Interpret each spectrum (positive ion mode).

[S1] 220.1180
220.1180 55 C9H18NO5+ (precursor)
202.1075 33 C9H16NO4+ loss of H2O
196.9319 12
184.0969 21 C9H14NO3+ loss of 2 H2O
142.0863 7 C7H12NO2+ loss of C2H6O3
124.0758 17 C7H10NO+ loss of C2H8O4
116.0343 14 C4H6NO3+ from *C(=O)NCCC(=O)O
103.0754 6 C5H11O2+ from *C(O)C(C)(C)CO
98.0237 12 C4H4NO2+
95.0492 6 C6H7O+
90.0550 100 C3H8NO2+
85.0648 10 C5H9O+
72.0445 10 C3H6NO+
70.0289 7 C3H4NO+
69.0701 6 C5H9+
67.0544 5 C5H7+
60.0446 5
57.0702 6 C4H9+
Result: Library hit: pantothenic acid; C9H17NO5; [M+H]+; CC(C)(CO)C(O)C(=O)NCCC(=O)O. Elutes at 0.7 min.

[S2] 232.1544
232.1543 35 C11H22NO4+ (precursor)
208.9585 4
190.9477 2
174.1283 2
173.0809 11 C8H13O4+ loss of C3H9N
85.0285 100 C4H5O2+
60.0811 7 C3H10N+
Result: Level 3: CAR 4:0 | C11H21NO4 | [M+H]+. Elutes at 0.7 min.

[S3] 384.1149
384.1169 33 C14H18N5O8+ (precursor)
344.3571 2
331.1805 2
252.0727 100 C9H10N5O4+ from *n1cnc2c(NC(CC(=O)O)C(=O)O)ncnc21
234.0623 6 C9H8N5O3+
206.0679 5 C8H8N5O2+
192.0516 16 C7H6N5O2+
188.0568 11 C8H6N5O+
184.0739 4
162.0772 31 C7H8N5+
148.0624 3 C6H6N5+
136.0619 21 C5H6N5+ protonated adenine
105.9088 3
84.0443 4
70.0651 5
57.0336 2
Result: [M+H]+, C14H17N5O8, O=C(O)CC(Nc1ncnc2c1ncn2C1OC(CO)C(O)C1O)C(=O)O, S-N6-succinyladenosine [level 2]. (Nucleosides, nucleotides, and analogues > Purine nucleosides). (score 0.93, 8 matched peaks). Elutes at 0.7 min.

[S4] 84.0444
84.0444 100 C4H6NO+ (precursor)
72.0280 2
67.0544 1
56.0498 23 C3H6N+ loss of CO
55.0545 1
53.0025 1
Result: Composition C4H6NO+; not identified further. May be an in-source fragment. Elutes at 0.7 min.

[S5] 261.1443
243.1340 69 C11H19N2O4+ loss of H2O
237.9082 3
225.1236 8 C11H17N2O3+ loss of 2 H2O
197.1286 51 C10H17N2O2+ loss of CH2O2 + H2O
162.0765 4 C6H12NO4+ loss of C5H9NO
149.0234 4
141.0662 4
132.1020 45 C6H14NO2+
129.0659 6 C5H9N2O2+
102.0551 16 C4H8NO2+
95.0856 3
86.0965 85 C5H12N+
84.0444 100 C4H6NO+
72.0809 6 C4H10N+
57.0702 2
56.0498 6 C3H6N+
Result: Likely formula C11H20N2O5 ([M+H]+, ion C11H21N2O5+). Class: Carboxylic acids and derivatives. Elutes at 0.7 min.
Chance of each structure for C11H20N2O5 [M+H]+: glutamylisoleucine, CCC(C)C(NC(=O)C(N)CCC(=O)O)C(=O)O, p=0.43; Glu-Leu, CC(C)CC(NC(=O)C(N)CCC(=O)O)C(=O)O, p=0.03; gamma-Glu-Ile, CCC(C)C(NC(=O)CCC(N)C(=O)O)C(=O)O, p=0.03; something else, p=0.51

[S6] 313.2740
248.9015 5
245.2263 6 C18H29+ loss of CH8O3
149.0234 23
129.1021 5
120.0807 5
109.1014 10 C8H13+
95.0857 19 C7H11+
91.0543 100 C7H7+
84.9598 6
84.0809 7
83.0855 6 C6H11+
81.0700 16 C6H9+
79.0544 4 C6H7+
71.0859 5 C5H11+
70.0653 8
69.0699 10 C5H9+
67.0544 17 C5H7+
57.0701 16 C4H9+
Result: Composition C19H37O3+; not identified further. Elutes at 0.8 min.

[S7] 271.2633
271.2641 100 C17H35O2+ (precursor)
121.1012 3 C9H13+
117.0911 8 C6H13O2+
109.1010 6 C8H13+
107.0854 4 C8H11+
103.0754 17 C5H11O2+
97.1014 7 C7H13+
97.0647 4 C6H9O+
95.0857 7 C7H11+
85.1013 6 C6H13+
83.0856 10 C6H11+
81.0700 8 C6H9+
71.0856 14 C5H11+
69.0700 17 C5H9+
67.0543 5 C5H7+
59.0493 4 C3H7O+
57.0702 36 C4H9+
55.0546 14 C4H7+
Result: Likely formula C17H34O2 ([M+H]+, ion C17H35O2+). Class: Fatty Acyls. Elutes at 0.8 min.
Chance of each structure for C17H34O2 [M+H]+: Methyl hexadecanoate, CCCCCCCCCCCCCCCC(=O)OC, p=0.19; something else, p=0.81

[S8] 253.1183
253.1191 23 C12H17N2O4+ (precursor)
235.1082 5 C12H15N2O3+ loss of H2O
234.9491 4
208.9841 12
207.1132 18 C11H15N2O2+ loss of CH2O2
196.9326 7
166.0863 70 C9H12NO2+ loss of C3H5NO2
136.0757 5 C8H10NO+
120.0808 100 C8H10N+
109.1011 5
95.0856 10 C7H11+
93.0698 5
81.0699 10 C6H9+
69.0700 7 C5H9+
67.0545 7
60.0447 66 C2H6NO+
57.0702 7 C4H9+
55.0546 6
Result: [M+H]+ of C12H16N2O4. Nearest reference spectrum Ser-phe, NC(CO)C(=O)NC(Cc1ccccc1)C(=O)O; the fit is partial, so an isomer is as likely. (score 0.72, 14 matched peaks). Elutes at 0.8 min.

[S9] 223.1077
223.1102 5 C11H15N2O3+ (precursor)
199.9969 3
177.1023 14 C10H13N2O+ loss of CH2O2
176.9805 6
166.0863 35 C9H12NO2+ loss of C2H3NO
149.0233 7 C8H5O3+ loss of C3H10N2
131.0490 3
121.1011 3
120.0808 100 C8H10N+
103.0543 2
95.0856 3
93.0701 4
89.0596 3
81.0699 3
79.0544 3
73.0285 8 C3H5O2+
69.0699 3
67.0543 2
Result: Glycyl-phenylalanine, NCC(=O)NC(Cc1ccccc1)C(=O)O or a close isomer (C11H14N2O3, [M+H]+). Elutes at 0.9 min.
Chance of each structure for C11H14N2O3 [M+H]+: Glycyl-phenylalanine, NCC(=O)NC(Cc1ccccc1)C(=O)O, p=0.90; something else, p=0.10

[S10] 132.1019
132.1021 2 C6H14NO2+ (precursor)
122.0192 66
117.0572 4
113.9638 3
108.9140 2
104.0086 9
99.0033 36
97.0078 8
90.9032 26
90.0550 39 C3H8NO2+ loss of C3H6
87.0552 2
86.0964 100 C5H12N+ loss of CH2O2
86.0602 5 C4H8NO+ loss of C2H6O
80.9927 7
78.9972 6
69.0701 5 C5H9+ loss of CH5NO2
60.9867 3
Result: Likely formula C6H13NO2 ([M+H]+, ion C6H14NO2+). Class: Carboxylic acids and derivatives. Elutes at 0.9 min.
Chance of each structure for C6H13NO2 [M+H]+: Leucine, CC(C)CC(N)C(=O)O, p=0.21; Isoleucine, CCC(C)C(N)C(=O)O, p=0.13; Norleucine, CCCCC(N)C(=O)O, p=0.03; something else, p=0.63

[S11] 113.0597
113.0597 100 C6H9O2+ (precursor)
96.0081 16
95.0854 2
95.0492 2
95.0240 2
90.0008 3
85.0648 2
71.9403 6
71.0492 4 C4H7O+ loss of C2H2O
70.0289 27
69.0336 68 C4H5O+ loss of C2H4O
67.0544 6 C5H7+ loss of CH2O2
57.0338 3 C3H5O+ loss of C3H4O
53.0026 3 C3HO+ loss of C3H8O
Result: Composition C6H9O2+; not identified further. Class: Carboxylic acids and derivatives. Elutes at 1.0 min.
Chance of each structure for C6H10O3 [M+H-H2O]+: (Hydroxyethyl)methacrylate, C=C(C)C(=O)OCCO, p=0.30; something else, p=0.70

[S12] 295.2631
263.2370 98 C18H31O+ loss of CH4O
245.2263 93 C18H29+ loss of CH6O2
147.1168 26 C11H15+
133.1013 38 C10H13+
121.1013 30 C9H13+
119.0855 27 C9H11+
109.1012 48 C8H13+
107.0855 29 C8H11+
97.1012 57 C7H13+
95.0855 86 C7H11+
93.0699 35 C7H9+
91.0542 29 C7H7+
83.0855 63 C6H11+
81.0699 98 C6H9+
69.0700 100 C5H9+
67.0544 63 C5H7+
57.0702 30 C4H9+
55.0546 65 C4H7+
Result: FA 18:1;O methyl ester, C19H36O3, [M+H-H2O]+ (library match). (fatty acid ester). Elutes at 1.0 min.

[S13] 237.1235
237.1246 9 C12H17N2O3+ (precursor)
219.2109 7
213.9205 11
166.0863 65 C9H12NO2+ loss of C3H5NO
133.9053 9
121.1011 9 C9H13+
120.0808 100 C8H10N+
107.0853 8 C8H11+
95.0857 10 C7H11+
93.0700 9 C7H9+
83.0855 7 C6H11+
81.0700 9 C6H9+
79.0543 6 C6H7+
69.0700 13 C5H9+
67.0543 9 C5H7+
57.0702 7 C4H9+
55.9347 7
55.0545 6 C4H7+
Result: Likely formula C12H16N2O3 ([M+H]+, ion C12H17N2O3+). Elutes at 1.0 min.
Chance of each structure for C12H16N2O3 [M+H]+: Ala-phe, CC(N)C(=O)NC(Cc1ccccc1)C(=O)O, p=0.20; 2-(ethylcarbamoylamino)-3-phenylpropanoic acid, CCNC(=O)NC(Cc1ccccc1)C(=O)O, p=0.05; beta-Ala-Phe, NCCC(=O)NC(Cc1ccccc1)C(=O)O, p=0.03; something else, p=0.72

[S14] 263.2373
263.2372 100 C18H31O+ (precursor)
245.2268 50 C18H29+ loss of H2O
147.1172 14 C11H15+
133.1014 20 C10H13+
123.1168 13 C9H15+
121.1012 16 C9H13+
119.0854 17 C9H11+
109.1013 32 C8H13+
107.0856 16 C8H11+
105.0699 16 C8H9+
95.0856 55 C7H11+
93.0700 15 C7H9+
91.0544 17 C7H7+
81.0699 59 C6H9+
79.0542 17 C6H7+
69.0700 13 C5H9+
67.0544 46 C5H7+
57.0702 13 C4H9+
Result: Composition C18H31O+; not identified further. Class: Fatty Acyls. Elutes at 1.2 min.

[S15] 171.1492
171.1492 100 C9H19N2O+ (precursor)
147.9687 7
142.9819 4
130.0082 5
125.0962 4 C8H13O+ loss of CH6N2
116.9662 5
108.9611 6
107.0856 3
97.0649 4 C6H9O+ loss of C3H10N2
97.0077 4
94.0607 3
93.0699 3
89.0710 79 C3H9N2O+ loss of C6H10
88.9526 7
83.0855 23 C6H11+ loss of C3H8N2O
72.0445 85 C3H6NO+ loss of C6H13N
69.0700 6 C5H9+
55.0546 18 C4H7+
Result: Likely formula C9H18N2O ([M+H]+, ion C9H19N2O+). Elutes at 1.3 min.
Chance of each structure for C9H18N2O [M+H]+: 3-Cyclohexyl-1,1-dimethylurea, CN(C)C(=O)NC1CCCCC1, p=0.32; something else, p=0.68

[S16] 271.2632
271.2642 100 C17H35O2+ (precursor)
135.1172 4 C10H15+
121.1016 4 C9H13+
117.0912 9 C6H13O2+
109.1012 7 C8H13+
103.0754 15 C5H11O2+
97.1012 7 C7H13+
95.0856 9 C7H11+
93.0701 5 C7H9+
85.1012 7 C6H13+
83.0856 13 C6H11+
81.0699 11 C6H9+
71.0857 15 C5H11+
71.0492 4 C4H7O+
69.0700 21 C5H9+
67.0544 6 C5H7+
57.0702 41 C4H9+
55.0546 16 C4H7+
Result: Likely formula C17H34O2 ([M+H]+, ion C17H35O2+). Class: Fatty Acyls. Elutes at 1.3 min.
Chance of each structure for C17H34O2 [M+H]+: Methyl hexadecanoate, CCCCCCCCCCCCCCCC(=O)OC, p=0.19; something else, p=0.81

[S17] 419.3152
357.3083 3
328.3760 2
231.0995 3
149.0234 100 C8H5O3+
121.0283 4 C7H5O2+
100.1319 2
95.0849 3
86.0964 5
85.1011 47 C6H13+
81.0697 3
71.0856 75 C5H11+
70.0652 6
57.0702 41 C4H9+
Result: The ion is best explained as C26H43O4+. Elutes at 1.3 min.

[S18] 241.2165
241.2160 70 C15H29O2+ (precursor)
223.1694 39
194.9439 46
184.9696 52
135.1170 33
121.1012 50 C9H13+
109.1013 41 C8H13+
107.0857 39 C8H11+
97.1011 33 C7H13+
95.0854 56 C7H11+
93.0700 43 C7H9+
83.0855 55 C6H11+
81.0699 85 C6H9+
79.0541 36 C6H7+
69.0701 100 C5H9+
67.0543 57 C5H7+
57.0701 62 C4H9+
55.0546 60 C4H7+
Result: Composition C15H29O2+; not identified further. Elutes at 1.4 min.

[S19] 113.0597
113.0597 100 C6H9O2+ (precursor)
96.0080 13
95.0492 3
95.0240 2
90.0009 2
85.0647 3
71.9403 6
71.0493 3 C4H7O+ loss of C2H2O
70.0288 23
69.0336 80 C4H5O+ loss of C2H4O
67.0544 7 C5H7+ loss of CH2O2
57.0338 2
53.0026 3
Result: Composition C6H9O2+; not identified further. Elutes at 1.5 min.
Chance of each structure for C6H10O3 [M+H-H2O]+: (Hydroxyethyl)methacrylate, C=C(C)C(=O)OCCO, p=0.28; something else, p=0.72

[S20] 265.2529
265.2528 100 C18H33O+ (precursor)
247.2423 39 C18H31+ loss of H2O
247.0494 28
219.0545 25
163.0278 41
145.0170 37
135.1168 26 C10H15+
121.1012 37 C9H13+
109.1013 25 C8H13+
97.1010 25 C7H13+
95.0855 44 C7H11+
93.0700 30 C7H9+
83.0856 39 C6H11+
81.0700 55 C6H9+
69.0700 58 C5H9+
67.0544 38 C5H7+
57.0702 38 C4H9+
55.0546 38 C4H7+
Result: Composition C18H33O+; not identified further. Class: Fatty Acyls. Elutes at 1.8 min.

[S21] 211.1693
211.1698 31 C13H23O2+ (precursor)
187.9180 33
146.9740 34
142.0614 64
133.1014 32 C10H13+ loss of C3H10O2
109.1010 41 C8H13+
95.0855 100 C7H11+
91.0543 33 C7H7+
84.9597 31
83.0857 38 C6H11+
81.0700 77 C6H9+
79.0543 30 C6H7+
71.0492 38 C4H7O+
69.0699 37 C5H9+
67.0543 55 C5H7+
57.0702 53 C4H9+
56.9651 45
55.0546 44 C4H7+
Result: Composition C13H23O2+; not identified further. Elutes at 1.9 min.

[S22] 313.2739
248.9008 8
245.2264 6 C18H29+ loss of CH8O3
174.8999 6
149.0233 47
123.1169 6 C9H15+
109.1011 9 C8H13+
95.0854 19 C7H11+
91.0543 100 C7H7+
84.9596 9
83.0854 9 C6H11+
81.0698 9 C6H9+
71.0854 8 C5H11+
70.0655 5
69.0700 8 C5H9+
67.0544 7 C5H7+
57.0702 23 C4H9+
56.9650 7
55.0545 8 C4H7+
Result: Composition C19H37O3+; not identified further. Elutes at 1.9 min.

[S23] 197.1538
197.1526 33 C12H21O2+ (precursor)
155.9834 32
143.9820 45
133.1015 27 C10H13+ loss of C2H8O2
116.9664 29
111.9592 46
109.1013 56 C8H13+ loss of C4H8O2
105.0699 34 C8H9+ loss of C4H12O2
95.0855 100 C7H11+
93.0699 27 C7H9+
91.0542 32 C7H7+
81.0699 89 C6H9+
79.0542 33 C6H7+
71.0494 35 C4H7O+
69.0701 34 C5H9+
67.0544 51 C5H7+
57.0703 53 C4H9+
55.0546 39 C4H7+
Result: Composition C12H21O2+; not identified further. Elutes at 2.0 min.

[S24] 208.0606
208.0605 6 C10H10NO4+ (precursor)
206.0717 2
190.0502 5 C10H8NO3+ loss of H2O
184.9694 17
177.0448 5
174.9851 7
162.0550 100 C9H8NO2+ loss of CH2O2
156.9745 3
149.0597 4 C9H9O2+ loss of CHNO2
144.0446 3
134.0600 4
84.9597 5
Result: Likely formula C10H9NO4 ([M+H]+, ion C10H10NO4+). Elutes at 2.0 min.
Chance of each structure for C10H9NO4 [M+H]+: 2-(6-hydroxy-2-oxo-1,3-dihydroindol-3-yl)acetic acid, O=C(O)CC1C(=O)Nc2cc(O)ccc21, p=0.15; 2-(5-hydroxy-2-oxo-1,3-dihydroindol-3-yl)acetic acid, O=C(O)CC1C(=O)Nc2ccc(O)cc21 (in silico), p=0.07; 2-(7-hydroxy-2-oxo-1,3-dihydroindol-3-yl)acetic acid, O=C(O)CC1C(=O)Nc2c(O)cccc21, p=0.04; something else, p=0.74

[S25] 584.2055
454.1417 30 C15H28N5O7S2+
437.1527 7 C16H29N4O6S2+
436.1320 8
325.0998 100
231.0435 34
185.0381 17
177.0330 25
149.0743 24 C5H13N2OS+
147.0587 53 C5H11N2OS+
131.0452 10 C4H7N2O3+
130.0497 8 C5H8NO3+
130.0323 9 C5H8NOS+
118.0321 25 C4H8NOS+
84.0808 13 C5H10N+
84.0445 13 C4H6NO+
77.0056 9 C2H5OS+
71.0605 8 C3H7N2+
70.0652 28 C4H8N+
Result: Likely formula C21H37N5O10S2 ([M+H]+, ion C21H38N5O10S2+). Elutes at 2.1 min.
Chance of each structure for C21H37N5O10S2 [M+H]+: CC(C)(CO)C(O)C(=O)NCCC(=O)NCCSSCC(NC(=O)CCC(N)C(=O)O)C(=O)NCC(=O)O (in silico), p=0.23; something else, p=0.77

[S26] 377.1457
377.1454 100 C17H21N4O6+ (precursor)
243.0877 63 C12H11N4O2+
216.0768 14 C11H10N3O2+
200.0823 4 C11H10N3O+
198.0663 6 C11H8N3O+
172.0870 24 C10H10N3+
143.1179 4
129.1023 4
120.0806 5
99.0441 4 C5H7O2+
86.0965 11
84.0808 6
81.0336 3 C5H5O+
72.0808 6
71.0493 3 C4H7O+
70.0652 15
69.0336 13 C4H5O+
57.0338 6 C3H5O+
Result: Formula C17H20N4O6, ion [M+H]+. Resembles Riboflavin (Cc1cc2nc3c(=O)[nH]c(=O)nc-3n(CC(O)C(O)C(O)CO)c2cc1C) but not peak for peak; possibly an isomer. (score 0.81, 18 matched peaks). Elutes at 2.2 min.

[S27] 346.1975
346.1971 17 C15H28N3O6+ (precursor)
247.1288 11 C10H19N2O5+ loss of C5H9NO
229.1190 10 C10H17N2O4+
215.1028 26 C9H15N2O4+
201.1229 12 C9H17N2O3+
187.1078 19 C8H15N2O3+
185.1648 13 C10H21N2O+
134.0811 9 C5H12NO3+
132.1021 9 C6H14NO2+
132.0769 24 C4H10N3O2+
129.1023 13 C6H13N2O+
120.0808 16 C8H10N+
110.0713 9 C5H8N3+
90.0550 16 C3H8NO2+
86.0965 95 C5H12N+
84.0808 32 C5H10N+
72.0809 100 C4H10N+
70.0653 46 C4H8N+
Result: Best ion formula, uncertain: C15H28N3O6+. Elutes at 2.2 min.

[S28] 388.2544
371.2276 54 C16H35O9+ loss of NH3
327.2002 4 C14H31O8+ loss of C2H7NO
283.1748 5 C12H27O7+
221.1382 4
177.1123 18 C8H17O4+
133.0860 59 C6H13O3+
129.1022 13
120.0808 7
110.0712 6
89.0597 100 C4H9O2+
87.0440 4 C4H7O2+
86.0964 21
84.0808 21
84.0445 7
72.0809 11
70.0652 29
60.0446 5
56.0499 5
Result: Composition C16H38NO9+; not identified further. Class: Organooxygen compounds. Elutes at 2.2 min.

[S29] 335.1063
335.1059 100 C16H19N2O4S+ (precursor)
289.1006 18 C15H17N2O2S+ loss of CH2O2
243.0952 3 C14H15N2S+ loss of C2H4O4
190.0560 4 C10H10N2S+•
176.0705 8 C10H10NO2+
174.0585 2
173.0506 3
160.0427 8 C6H10NO2S+
159.0916 8 C10H11N2+
128.0528 19 C6H10NS+
126.0372 4 C6H8NS+
114.0372 6 C5H8NS+
100.0393 3 C4H6NO2+
99.0264 2 C5H7S+
91.0542 17 C7H7+
86.0964 2
81.0448 5 C4H5N2+
70.0652 4 C4H8N+
Result: Level 3: C16H18N2O4S | [M+H]+ | Penicillin G or isomer | CC1(C)SC2C(NC(=O)Cc3ccccc3)C(=O)N2C1C(=O)O. Elutes at 2.2 min.

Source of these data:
MS platform: Q Exactive
Preparation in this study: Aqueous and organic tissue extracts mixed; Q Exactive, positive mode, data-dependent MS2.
This injection: run type: pooled QC; method: Q Exactive, positive mode, ddMS2
Title: Mice GIMap Oesophagus Positive
